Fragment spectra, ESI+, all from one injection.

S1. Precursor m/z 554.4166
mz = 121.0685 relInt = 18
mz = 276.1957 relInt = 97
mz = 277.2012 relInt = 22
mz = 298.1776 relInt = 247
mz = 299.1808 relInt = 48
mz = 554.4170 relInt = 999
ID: C33H57NNaO4+; most likely C33H57NO4 as [M+Na]+. No structure assigned. Retention 8.6 min.
Peak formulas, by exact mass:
276.1957 = C17H26NO2+
298.1776 = C17H25NNaO2+
554.4170 = precursor

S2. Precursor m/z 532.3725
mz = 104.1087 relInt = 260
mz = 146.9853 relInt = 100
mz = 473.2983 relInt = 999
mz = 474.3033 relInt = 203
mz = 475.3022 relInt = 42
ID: C26H56NNaO6P+; most likely C26H56NO6P as [M+Na]+. No structure assigned. Likely class: Glycerophospholipids. Retention 6.6 min.
Peak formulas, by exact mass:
146.9853 = C4H4O4P+
473.2983 = C23H47NaO6P+
Possible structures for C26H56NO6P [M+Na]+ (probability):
7% CCCCCCCCCCCCCCCCCOCC(COP(=O)([O-])OCC[N+](C)(C)C)OC
4% 1-O-Hexadecyl-2-O-ethyl-glycero-3-phosphocholine, CCCCCCCCCCCCCCCCOCC(COP(=O)([O-])OCC[N+](C)(C)C)OCC
89% not listed

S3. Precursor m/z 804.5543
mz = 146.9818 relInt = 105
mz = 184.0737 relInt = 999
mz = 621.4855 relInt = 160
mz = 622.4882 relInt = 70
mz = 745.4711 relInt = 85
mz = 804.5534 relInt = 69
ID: [M+H]+ of PC 38:7, C46H78NO8P. Retention 12.3 min.
Peak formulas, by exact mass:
184.0737 = C5H15NO4P+
804.5534 = precursor

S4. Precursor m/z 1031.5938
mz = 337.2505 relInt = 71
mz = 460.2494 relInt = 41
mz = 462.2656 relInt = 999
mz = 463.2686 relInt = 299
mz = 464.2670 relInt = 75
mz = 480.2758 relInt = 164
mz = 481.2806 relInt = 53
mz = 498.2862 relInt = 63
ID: Ion formula C52H91N2O14S2+; adduct and structure open. Retention 3.8 min.
Possible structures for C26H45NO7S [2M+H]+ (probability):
30% Taurocholic acid, CC(CCC(=O)NCCS(=O)(=O)O)C1CCC2C3C(O)CC4CC(O)CCC4(C)C3CC(O)C12C
3% CC1CC(O)CC2CC(O)C3C(CC(O)C4(C)C(C(C)CCC(=O)NCCS(=O)(=O)O)CCC34)C12
67% not listed

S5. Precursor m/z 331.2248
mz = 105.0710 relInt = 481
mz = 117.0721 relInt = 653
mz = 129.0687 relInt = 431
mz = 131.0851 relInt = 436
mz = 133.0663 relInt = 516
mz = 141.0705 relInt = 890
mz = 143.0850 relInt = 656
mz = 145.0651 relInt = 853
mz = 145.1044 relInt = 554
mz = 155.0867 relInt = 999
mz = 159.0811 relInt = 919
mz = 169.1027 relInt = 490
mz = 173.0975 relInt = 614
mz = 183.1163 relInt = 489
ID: Ion formula C21H31O3+; adduct and structure open. Retention 5.9 min.
Peak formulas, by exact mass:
105.0710 = C8H9+
131.0851 = C10H11+
141.0705 = C11H9+
143.0850 = C11H11+
145.0651 = C10H9O+
155.0867 = C12H11+
159.0811 = C11H11O+
183.1163 = C14H15+

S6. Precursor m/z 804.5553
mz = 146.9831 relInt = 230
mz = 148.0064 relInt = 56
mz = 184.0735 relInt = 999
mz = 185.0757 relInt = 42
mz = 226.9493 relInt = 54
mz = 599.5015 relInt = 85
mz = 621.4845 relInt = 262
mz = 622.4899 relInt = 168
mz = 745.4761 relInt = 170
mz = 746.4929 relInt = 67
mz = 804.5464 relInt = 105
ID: Ion formula C44H80NNaO8P+; adduct and structure open. Likely class: Glycerophospholipids. Retention 12.3 min.
Peak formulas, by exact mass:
745.4761 = C41H71NaO8P+
804.5464 = precursor

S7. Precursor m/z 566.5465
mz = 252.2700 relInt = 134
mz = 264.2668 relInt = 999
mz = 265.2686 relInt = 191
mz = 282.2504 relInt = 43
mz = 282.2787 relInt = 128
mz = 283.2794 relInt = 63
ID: Fragments are those of a ceramide. Mass fits Cer 18:1;O2/18:0, C36H71NO3, as [M+H]+. Double-bond positions are not determined. Retention 9.9 min.
Peak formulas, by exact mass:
252.2700 = C17H34N+
282.2787 = C18H36NO+

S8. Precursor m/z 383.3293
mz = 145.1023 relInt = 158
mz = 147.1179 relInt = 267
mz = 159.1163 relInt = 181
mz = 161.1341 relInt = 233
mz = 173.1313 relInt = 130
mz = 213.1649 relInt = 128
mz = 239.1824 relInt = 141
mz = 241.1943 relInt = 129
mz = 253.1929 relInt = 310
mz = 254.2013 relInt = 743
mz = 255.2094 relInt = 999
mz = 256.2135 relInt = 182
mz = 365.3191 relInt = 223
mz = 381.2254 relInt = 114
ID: Ion formula C27H43O+; adduct and structure open. Likely class: Steroids and steroid derivatives. Retention 6.4 min.
Peak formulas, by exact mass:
145.1023 = C11H13+
147.1179 = C11H15+
159.1163 = C12H15+
213.1649 = C16H21+
241.1943 = C18H25+
255.2094 = C19H27+
365.3191 = C27H41+

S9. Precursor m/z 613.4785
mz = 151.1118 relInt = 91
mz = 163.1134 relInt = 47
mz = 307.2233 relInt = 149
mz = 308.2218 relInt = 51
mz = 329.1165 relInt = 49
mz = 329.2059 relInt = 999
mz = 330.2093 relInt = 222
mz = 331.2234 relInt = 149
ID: Unknown. Retention 10.3 min.

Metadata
Source given for the study: animalia
Acquired on: maXis
Preparation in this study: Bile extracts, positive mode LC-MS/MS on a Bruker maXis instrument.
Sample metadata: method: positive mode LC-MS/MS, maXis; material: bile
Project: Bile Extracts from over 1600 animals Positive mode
